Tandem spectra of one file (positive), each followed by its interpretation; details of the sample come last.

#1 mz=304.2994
peak 304.2995 100 C21H38N+ precursor
peak 212.2375 27 C14H30N+
peak 91.0542 56 C7H7+
peak 90.9764 31
peak 80.0160 5
peak 58.0656 21 C3H8N+
peak 51.9352 4
Benzododecinium, CCCCCCCCCCCC[N+](C)(C)Cc1ccccc1 or a close isomer (C21H38N, [M]+). Class: Benzene and substituted derivatives. Confidence 0.94. RT = 6.4 min.
Ranked candidates for C21H38N [M]+: Benzododecinium, CCCCCCCCCCCC[N+](C)(C)Cc1ccccc1, p=94%; none of these, p=6%

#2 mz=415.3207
peak 415.3187 6 C27H43O3+ precursor
peak 397.3100 13 C27H41O2+
peak 310.8693 3
peak 265.8288 3
peak 257.2265 28 C19H29+
peak 255.2104 4
peak 251.1420 3
peak 226.7683 3
peak 211.1333 3
peak 189.1641 4
peak 186.8102 3
peak 163.1479 3
peak 161.1320 5 C12H17+
peak 135.1171 3
peak 129.0546 7 C6H9O3+
peak 119.0855 100 C9H11+
peak 109.1011 5 C8H13+
peak 107.0855 3
peak 105.0704 4
peak 101.0597 13 C5H9O2+
peak 93.0699 3
peak 87.1117 3
peak 81.0697 3
peak 64.9778 7
peak 59.9342 2
peak 55.0549 3
Composition C27H43O3+; not identified further. Confidence 0.99. RT = 6.5 min

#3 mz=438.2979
peak 438.2950 19 C21H45NO6P+ precursor
peak 420.2867 14 C21H43NO5P+
peak 284.2954 38 C18H38NO+
peak 266.2838 100 C18H36N+
peak 188.0405 4
peak 155.0094 4 C3H8O5P+
peak 84.0810 7 C5H10N+
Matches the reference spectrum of LPE O-16:1: C21H44NO6P, ion [M+H]+. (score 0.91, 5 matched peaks). RT = 6.4 min

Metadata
Acquired on: Q Exactive
This injection: run type: pooled QC; method: C18 reversed-phase, positive mode, Q Exactive DDA
Project: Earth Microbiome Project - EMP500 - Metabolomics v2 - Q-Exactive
